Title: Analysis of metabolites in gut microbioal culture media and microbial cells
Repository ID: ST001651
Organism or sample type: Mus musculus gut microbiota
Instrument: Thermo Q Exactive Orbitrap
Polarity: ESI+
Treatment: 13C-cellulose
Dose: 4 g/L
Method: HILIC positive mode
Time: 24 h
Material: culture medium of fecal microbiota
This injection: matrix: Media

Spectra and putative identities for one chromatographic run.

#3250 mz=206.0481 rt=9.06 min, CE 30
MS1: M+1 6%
160.0425:100[C6H10NO2S+ (loss of CH2O2)] 101.0713:55 132.0113:48[C4H6NO2S+ (loss of C3H6O2)] 126.0914:44[C7H12NO+ (loss of SO3)] 190.1224:41 187.1076:39 102.0553:38[C4H8NO2+ (loss of C3H4O2S)] 204.1339:26 206.0478:22[C7H12NO4S+ (precursor)] 72.0815:20[C4H10N+ (loss of C3H2O4S)] 142.0320:20[C6H8NOS+ (loss of CH2O2 + H2O)] 56.0503:16[C3H6N+ (loss of C4H6O4S)] 161.1282:16 169.0970:16 146.0268:15[C5H8NO2S+ (loss of C2H4O2)] 143.1176:15 114.0374:15[C5H8NS+ (loss of C2H4O4)] 162.0759:13[C6H12NO4+ (loss of CS)] 105.0007:13[C3H5O2S+ (loss of C4H7NO2)] 158.0268:13[C6H8NO2S+ (loss of CH4O2)] 159.0762:13 84.0814:11[C5H10N+ (loss of C2H2O4S)]
Assignment: Composition C7H12NO4S+; not identified further. Class: Carboxylic acids and derivatives.

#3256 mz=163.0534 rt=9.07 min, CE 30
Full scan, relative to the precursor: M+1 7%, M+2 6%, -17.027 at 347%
146.0269:100[C5H8NO2S+ (loss of NH3)] 100.0219:53[C4H6NS+ (loss of CH5NO2)] 117.9781:19 116.0707:9[C5H10NO2+ (loss of HNS)] 144.0654:9 163.0535:8[C5H11N2O2S+ (precursor)] 118.0322:6[C4H8NOS+ (loss of CH3NO)] 147.0304:5 74.0066:5[C2H4NS+ (loss of C3H7NO2)] 98.0604:4[C5H8NO+ (loss of H3NOS)] 116.0166:3 115.0882:3 146.0809:3 118.0775:3 91.1145:3 100.0760:3 161.0376:2 118.0863:2 84.0449:2 102.0551:2 116.1071:2 101.0252:2
Assignment: Composition C5H11N2O2S+; not identified further. Class: Carboxylic acids and derivatives.
Structure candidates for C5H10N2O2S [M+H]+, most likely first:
  2-amino-3-(2-iminoethylsulfanyl)propanoic acid, N=CCSCC(N)C(=O)O 20%
  NCC1NC(C(=O)O)CS1 (in silico) 13%
  none of these 67%

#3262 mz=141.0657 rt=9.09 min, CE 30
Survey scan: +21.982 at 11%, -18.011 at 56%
123.0553:100[C6H7N2O+ (loss of H2O)] 141.0656:31[C6H9N2O2+ (precursor)] 139.1228:29 114.0010:21 95.0496:14 75.0632:13 81.0453:13[C4H5N2+ (loss of C2H4O2)] 53.0395:12[C4H5+ (loss of C2H4N2O2)] 93.0865:12 139.0753:10 98.0063:10 72.0815:10 87.9856:8 70.0659:8[C4H8N+ (loss of C2HNO2)] 139.0939:8 105.0451:8[C6H5N2+ (loss of 2 H2O)] 124.0586:7 85.0652:6[C5H9O+ (loss of CN2O)] 84.0813:6 95.0608:6[C5H7N2+ (loss of CH2O2)] 84.0449:6[C4H6NO+ (loss of C2H3NO)] 96.0812:6
Assignment: Ion C6H9N2O2+, likely [M+H]+ of C6H8N2O2; structure open.
Structure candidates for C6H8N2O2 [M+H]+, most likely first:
  imidazole propionate, O=C(O)CCc1c[nH]cn1 19%
  none of these 81%

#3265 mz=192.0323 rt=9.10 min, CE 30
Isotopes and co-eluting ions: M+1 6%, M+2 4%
146.0269:100[C5H8NO2S+ (loss of CH2O2)] 192.0322:60[C6H10NO4S+ (precursor)] 130.0499:17[C5H8NO3+ (loss of CH2OS)] 100.0219:14[C4H6NS+ (loss of C2H4O4)] 129.1022:8 163.0058:6[C5H7O4S+ (loss of CH3N)] 84.0813:6[C5H10N+ (loss of CO4S)] 147.0304:5 148.0603:4 130.0862:3 84.0449:3 102.0553:3 131.0532:2 148.0227:2 147.1126:2 89.0060:2 144.0654:1 118.0321:1 130.1056:1 90.0555:1 123.0553:1 85.0847:1
Assignment: Ion C6H10NO4S+, likely [M+H]+ of C6H9NO4S; structure open. Class: Carboxylic acids and derivatives.
Structure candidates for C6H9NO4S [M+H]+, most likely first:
  thiomorpholine-2,5-dicarboxylic acid, O=C(O)C1CSC(C(=O)O)CN1 34%
  2-methyl-1,3-thiazolidine-2,4-dicarboxylic acid, CC1(C(=O)O)NC(C(=O)O)CS1 19%
  thiomorpholine-3,5-dicarboxylic acid, O=C(O)C1CSCC(C(=O)O)N1 9%
  none of these 38%

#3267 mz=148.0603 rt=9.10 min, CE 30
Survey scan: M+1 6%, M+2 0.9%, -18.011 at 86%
88.0398:100[C3H6NO2+ (loss of C2H4O2)] 100.0219:25 72.0815:18 148.0602:15[C5H10NO4+ (precursor)] 84.0450:13[C4H6NO+ (loss of CH2O2 + H2O)] 146.0269:11 101.0172:10 102.0553:10[C4H8NO2+ (loss of CH2O2)] 130.0499:9[C5H8NO3+ (loss of H2O)] 146.1538:5 74.0243:5[C2H4NO2+ (loss of C3H6O2)] 103.0215:4 89.0431:4 113.0600:3 102.0176:3 146.1651:3 112.1123:3 129.1386:3 130.0863:3 89.0238:3 84.0813:2 71.0499:2
Assignment: Ion C5H10NO4+, likely [M+H]+ of C5H9NO4; structure open.

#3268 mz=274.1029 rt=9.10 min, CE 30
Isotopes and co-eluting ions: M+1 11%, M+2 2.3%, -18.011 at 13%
274.1029:100[C10H16N3O6+ (precursor)] 159.0763:9[C6H11N2O3+ (loss of C4H5NO3)] 228.0976:8[C9H14N3O4+ (loss of CH2O2)] 171.0762:7[C7H11N2O3+ (loss of C3H5NO3)] 70.0659:6[C4H8N+] 115.0868:6[C5H11N2O+ (loss of C5H5NO5)] 256.0923:5[C10H14N3O5+ (loss of H2O)] 84.0813:4[C5H10N+ (loss of C5H6N2O6)] 134.0447:4[C4H8NO4+ (loss of C6H8N2O2)] 158.0923:4[C6H12N3O2+ (loss of C4H4O4)] 88.0398:3[C3H6NO2+ (loss of C7H10N2O4)] 141.0658:3[C6H9N2O2+ (loss of C4H7NO4)] 122.0271:2 142.0498:2[C6H8NO3+ (loss of C4H8N2O3)] 151.9834:2 116.0708:2[C5H10NO2+ (loss of C5H6N2O4)] 113.0712:2[C5H9N2O+ (loss of C5H7NO5)] 196.0716:2[C8H10N3O3+ (loss of C2H6O3)] 146.0268:2 72.0815:2[C4H10N+] 183.0762:1[C8H11N2O3+ (loss of C2H5NO3)] 257.0764:1[C10H13N2O6+ (loss of NH3)]
Assignment: Composition C10H16N3O6+; not identified further.

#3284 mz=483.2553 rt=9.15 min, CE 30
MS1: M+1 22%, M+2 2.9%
129.1022:100[C6H13N2O+] 240.1338:11[C11H18N3O3+] 84.0813:9[C5H10N+] 130.1055:6 244.1651:5[C11H22N3O3+] 116.0707:5[C5H10NO2+] 483.2554:5[C21H35N6O7+ (precursor)] 351.1656:4 129.0661:3 240.0976:3 84.0449:2 386.2029:2 212.1027:2 369.1760:2 70.0658:2 227.1022:1 222.1233:1 101.1077:1 195.1125:1 241.1375:1 147.1126:1 333.1552:1
Assignment: Ion C21H35N6O7+, likely [M+H]+ of C21H34N6O7; structure open.
Structure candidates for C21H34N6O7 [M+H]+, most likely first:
  NCCCCC(NC(=O)C(CCC(N)=O)NC(=O)C1CCC(=O)N1)C(=O)N1CCCC1C(=O)O (in silico) 20%
  none of these 80%

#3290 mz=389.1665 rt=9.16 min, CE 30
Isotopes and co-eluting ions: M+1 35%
70.0659:100[C4H8N+] 213.0867:25[C9H13N2O4+ (loss of C6H12N2O4)] 129.1022:23[C6H13N2O+] 389.1653:18[C15H25N4O8+ (precursor)] 116.0708:17[C5H10NO2+] 84.0813:15[C5H10N+] 102.0553:13[C4H8NO2+] 203.0660:12[C7H11N2O5+ (loss of C8H14N2O3)] 274.1028:12[C10H16N3O6+ (loss of C5H9NO2)] 115.0867:11[C5H11N2O+] 292.1134:8[C10H18N3O7+ (loss of C5H7NO)] 72.0814:8[C4H10N+] 300.1189:8[C12H18N3O6+ (loss of C3H7NO2)] 145.0606:8[C5H9N2O3+] 201.0867:6[C8H13N2O4+ (loss of C7H12N2O4)] 89.1079:5[C4H13N2+] 167.0817:4[C8H11N2O2+] 130.0498:4[C5H8NO3+] 371.1559:4 318.1290:4 71.0692:4 110.0714:3
Assignment: Ion C15H25N4O8+, likely [M+H]+ of C15H24N4O8; structure open.
Structure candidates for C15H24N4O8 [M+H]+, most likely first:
  CC(NC(=O)C(CO)NC(=O)C(CC(=O)O)NC(=O)C1CCCN1)C(=O)O (in silico) 12%
  none of these 88%

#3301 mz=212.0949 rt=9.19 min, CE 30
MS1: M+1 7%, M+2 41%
212.0948:100[C7H18NO4S+ (precursor)] 90.0918:5[C4H12NO+ (loss of C3H6O3S)] 141.0003:4 120.0115:3 158.0269:2 123.0111:2[C3H7O3S+ (loss of C4H11NO)] 72.0815:2[C4H10N+ (loss of C3H8O4S)] 73.0291:1[C3H5O2+ (loss of C4H13NO2S)] 168.0692:1[C5H14NO3S+ (loss of C2H4O)] 194.9779:1 196.0966:1 74.0066:1[C2H4NS+ (loss of C5H14O4)] 58.0655:1[C3H8N+ (loss of C4H10O4S)]
Assignment: Composition C7H18NO4S+; not identified further. Class: Organic sulfonic acids and derivatives.
Structure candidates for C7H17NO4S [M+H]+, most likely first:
  C[N+](C)(CCO)CCCS(=O)(=O)[O-] 42%
  none of these 58%

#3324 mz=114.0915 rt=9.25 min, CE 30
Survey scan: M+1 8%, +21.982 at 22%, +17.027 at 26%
114.0915:100[C6H12NO+ (precursor)] 70.0658:60[C4H8N+ (loss of C2H4O)] 72.0815:50[C4H10N+ (loss of C2H2O)] 96.0811:28[C6H10N+ (loss of H2O)] 68.0502:25[C4H6N+ (loss of C2H6O)] 87.9857:11 69.0706:9[C5H9+ (loss of CH3NO)] 97.0651:9[C6H9O+ (loss of NH3)] 71.0499:6[C4H7O+ (loss of C2H5N)] 79.0548:6[C6H7+ (loss of H2O + NH3)] 86.0605:5[C4H8NO+ (loss of C2H4)] 58.0660:5[C3H8N+ (loss of C3H4O)] 55.0551:5[C4H7+ (loss of C2H5NO)] 98.0967:5 98.0603:5[C5H8NO+ (loss of CH4)] 112.0759:5 86.0063:5 67.0550:4[C5H7+ (loss of CH5NO)] 84.0812:3[C5H10N+ (loss of CH2O)] 56.0504:3[C3H6N+ (loss of C3H6O)] 95.0495:3 57.0343:3[C3H5O+ (loss of C3H7N)]
Assignment: Ion C6H12NO+, likely [M+H]+ of C6H11NO; structure open.

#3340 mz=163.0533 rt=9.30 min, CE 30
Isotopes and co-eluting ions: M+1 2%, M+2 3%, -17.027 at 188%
146.0268:100[C5H8NO2S+ (loss of NH3)] 100.0218:57[C4H6NS+ (loss of CH5NO2)] 98.0603:11[C5H8NO+ (loss of H3NOS)] 144.0653:10 163.0535:9[C5H11N2O2S+ (precursor)] 117.9780:8 118.0321:7[C4H8NOS+ (loss of CH3NO)] 147.0303:6 74.0065:5[C2H4NS+ (loss of C3H7NO2)] 115.0866:4[C5H11N2O+ (loss of OS)] 100.0759:4 146.0808:3 91.1144:3 116.1071:3 118.0499:3 89.0601:2 116.0165:2 161.0915:2 117.0547:2 99.0807:2 101.0251:2 72.0451:2
Assignment: Composition C5H11N2O2S+; not identified further. Class: Carboxylic acids and derivatives.
Structure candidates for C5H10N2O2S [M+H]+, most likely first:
  2-amino-3-(2-iminoethylsulfanyl)propanoic acid, N=CCSCC(N)C(=O)O 20%
  NCC1NC(C(=O)O)CS1 (in silico) 13%
  none of these 67%

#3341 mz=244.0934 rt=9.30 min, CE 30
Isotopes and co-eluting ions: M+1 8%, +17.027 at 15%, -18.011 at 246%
169.0605:100[C7H9N2O3+ (loss of C2H5NO2)] 226.0833:98[C9H12N3O4+ (loss of H2O)] 70.0658:53[C4H8N+ (loss of C5H6N2O5)] 208.0729:40[C9H10N3O3+ (loss of 2 H2O)] 244.0923:34[C9H14N3O5+ (precursor)] 84.0813:28[C5H10N+ (loss of C4H4N2O5)] 84.0449:23[C4H6NO+ (loss of C5H8N2O4)] 181.0968:23 198.0870:20[C8H12N3O3+ (loss of CH2O2)] 141.1020:19[C7H13N2O+ (loss of C2HNO4)] 141.0656:19[C6H9N2O2+ (loss of C3H5NO3)] 152.0469:18[C8H8O3+•] 170.0573:15 129.1022:15[C6H13N2O+ (loss of C3HNO4)] 225.1592:13 183.1237:10 226.1183:10 74.0606:9[C3H8NO+ (loss of C6H6N2O4)] 72.0814:9[C4H10N+ (loss of C5H4N2O5)] 115.0503:8[C4H7N2O2+ (loss of C5H7NO3)] 227.0869:8 153.0309:8
Assignment: Composition C9H14N3O5+; not identified further.

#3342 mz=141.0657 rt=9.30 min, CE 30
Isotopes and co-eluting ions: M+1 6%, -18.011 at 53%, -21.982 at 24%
123.0553:100[C6H7N2O+ (loss of H2O)] 141.0656:33[C6H9N2O2+ (precursor)] 139.1228:29 95.0495:18 114.0010:17 81.0453:13[C4H5N2+ (loss of C2H4O2)] 139.0752:12 53.0395:10[C4H5+ (loss of C2H4N2O2)] 100.0760:10 72.0815:9 97.0651:8 98.0062:8 105.0450:8[C6H5N2+ (loss of 2 H2O)] 139.0938:8 101.0600:7[C5H9O2+ (loss of CN2)] 70.0659:7[C4H8N+ (loss of C2HNO2)] 95.0607:7[C5H7N2+ (loss of CH2O2)] 84.0448:7[C4H6NO+ (loss of C2H3NO)] 124.0587:6 114.0915:5 87.9855:5 95.0859:5
Assignment: Ion C6H9N2O2+, likely [M+H]+ of C6H8N2O2; structure open.
Structure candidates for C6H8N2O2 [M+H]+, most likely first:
  imidazole propionate, O=C(O)CCc1c[nH]cn1 19%
  none of these 81%

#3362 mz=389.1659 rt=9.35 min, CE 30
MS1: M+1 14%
70.0658:100[C4H8N+] 213.0867:26[C9H13N2O4+ (loss of C6H12N2O4)] 129.1022:18[C6H13N2O+] 389.1644:16[C15H25N4O8+ (precursor)] 84.0813:13[C5H10N+] 203.0659:11[C7H11N2O5+ (loss of C8H14N2O3)] 115.0867:10[C5H11N2O+] 274.1025:9[C10H16N3O6+ (loss of C5H9NO2)] 292.1135:9[C10H18N3O7+ (loss of C5H7NO)] 185.0920:8[C8H13N2O3+] 104.0709:8[C4H10NO2+] 300.1189:8[C12H18N3O6+ (loss of C3H7NO2)] 72.0815:8[C4H10N+] 175.1187:6[C6H15N4O2+] 116.0707:6[C5H10NO2+] 86.0969:5[C5H12N+] 112.0870:5[C5H10N3+] 71.0692:4 244.1651:4[C11H22N3O3+ (loss of C4H3NO5)] 201.0869:4[C8H13N2O4+ (loss of C7H12N2O4)] 101.0601:4[C5H9O2+] 89.1078:4
Assignment: Ion C15H25N4O8+, likely [M+H]+ of C15H24N4O8; structure open.
Structure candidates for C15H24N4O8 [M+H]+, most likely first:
  CC(NC(=O)C(CO)NC(=O)C(CC(=O)O)NC(=O)C1CCCN1)C(=O)O (in silico) 12%
  none of these 88%

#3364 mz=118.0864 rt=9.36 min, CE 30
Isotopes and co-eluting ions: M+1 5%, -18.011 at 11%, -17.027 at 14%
101.0600:100[C5H9O2+ (loss of NH3)] 55.0551:34[C4H7+ (loss of CH5NO2)] 100.0760:32[C5H10NO+ (loss of H2O)] 56.0503:28[C3H6N+ (loss of C2H6O2)] 83.0497:19[C5H7O+ (loss of H2O + NH3)] 72.0815:16[C4H10N+ (loss of CH2O2)] 118.0863:12[C5H12NO2+ (precursor)] 59.0500:8[C3H7O+ (loss of C2H5NO)] 102.0634:6 82.0657:3[C5H8N+ (loss of 2 H2O)] 57.0537:1 84.0531:1 74.0607:1
Assignment: Formula C5H11NO2, ion [M+H]+. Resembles 5-aminopentanoate (NCCCCC(=O)O) but not peak for peak; possibly an isomer. Could also be 3-Amino-2,2-dimethylpropanoic acid (CC(C)(CN)C(=O)O). Belongs to Organic acids and derivatives > Carboxylic acids and derivatives.

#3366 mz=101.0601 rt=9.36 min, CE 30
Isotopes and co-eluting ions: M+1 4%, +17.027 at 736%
55.0551:100[C4H7+ (loss of CH2O2)] 56.0503:86 101.0600:45[C5H9O2+ (precursor)] 59.0500:31[C3H7O+ (loss of C2H2O)] 83.0497:23[C5H7O+ (loss of H2O)] 84.0449:20 72.0815:10 57.0343:5[C3H5O+ (loss of C2H4O)] 82.0657:5 57.0537:3 58.0660:3 53.0395:2 74.0971:2 67.0424:1 60.0533:1
Assignment: Ion C5H9O2+, likely [M+H]+ of C5H8O2; structure open.
Structure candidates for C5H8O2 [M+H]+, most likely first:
  5-valerolactone, O=C1CCCCO1 18%
  4-pentenoic acid, C=CCCC(=O)O 5%
  Gamma-Valerolactone, CC1CCC(=O)O1 5%
  Glutaraldehyde, O=CCCCC=O 3%
  none of these 69%

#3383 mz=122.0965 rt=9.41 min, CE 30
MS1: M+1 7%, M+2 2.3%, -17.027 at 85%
105.0701:100[C8H9+ (loss of NH3)] 122.0965:13[C8H12N+ (precursor)] 106.0734:9 74.0607:4 76.0674:2 76.0948:2 56.0503:1 79.0548:1
Assignment: Composition C8H12N+; not identified further. Class: Benzene and substituted derivatives.

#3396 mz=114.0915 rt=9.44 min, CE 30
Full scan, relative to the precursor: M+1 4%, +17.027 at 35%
114.0915:100[C6H12NO+ (precursor)] 70.0658:81[C4H8N+ (loss of C2H4O)] 72.0815:58[C4H10N+ (loss of C2H2O)] 96.0812:33[C6H10N+ (loss of H2O)] 68.0502:26[C4H6N+ (loss of C2H6O)] 69.0706:12[C5H9+ (loss of CH3NO)] 58.0660:8[C3H8N+ (loss of C3H4O)] 79.0548:8[C6H7+ (loss of H2O + NH3)] 97.0651:8[C6H9O+ (loss of NH3)] 87.9856:7 55.0551:7[C4H7+ (loss of C2H5NO)] 98.0968:7 112.0759:6 86.0606:5[C4H8NO+ (loss of C2H4)] 97.0764:4 86.0065:4 84.0813:4[C5H10N+ (loss of CH2O)] 95.0608:3 56.0504:3 98.0604:3 72.0451:2 69.0536:2
Assignment: Composition C6H12NO+; not identified further.

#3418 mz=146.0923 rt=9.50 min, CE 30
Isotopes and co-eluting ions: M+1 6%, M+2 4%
146.0922:100[C5H12N3O2+ (precursor)] 87.0445:32[C4H7O2+ (loss of CH5N3)] 86.0605:20[C4H8NO+ (loss of CH4N2O)] 84.0449:14[C4H6NO+ (loss of CH6N2O)] 104.0709:14[C4H10NO2+ (loss of CH2N2)] 100.0219:13 72.0815:10[C4H10N+ (loss of CH2N2O2)] 60.0564:9 128.0818:9[C5H10N3O+ (loss of H2O)] 130.0499:8 102.0553:5[C4H8NO2+ (loss of CH4N2)] 111.0555:5[C5H7N2O+ (loss of H2O + NH3)] 129.0659:4[C5H9N2O2+ (loss of NH3)] 101.0171:3 129.1385:2 105.0007:2 112.1124:2 88.0479:1 86.9903:1 100.1124:1 105.0702:1 75.0923:1
Assignment: Ion C5H12N3O2+, likely [M+H]+ of C5H11N3O2; structure open. Class: Carboxylic acids and derivatives.
Structure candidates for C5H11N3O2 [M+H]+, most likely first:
  4-guanidinobutanoic acid, NC(N)=NCCCC(=O)O 30%
  4-(hydrazinylmethylideneamino)butanoic acid, NN=CNCCCC(=O)O 30%
  none of these 40%

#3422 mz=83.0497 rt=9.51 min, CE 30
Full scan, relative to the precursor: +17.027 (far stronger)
55.0551:100[C4H7+ (loss of CO)] 56.0503:28 83.0497:20[C5H7O+ (precursor)] 53.0395:6[C4H5+ (loss of CH2O)] 56.0584:6 53.0031:3 80.0500:2 55.0187:1 67.0424:1 67.0550:1
Assignment: Composition C5H7O+; not identified further.
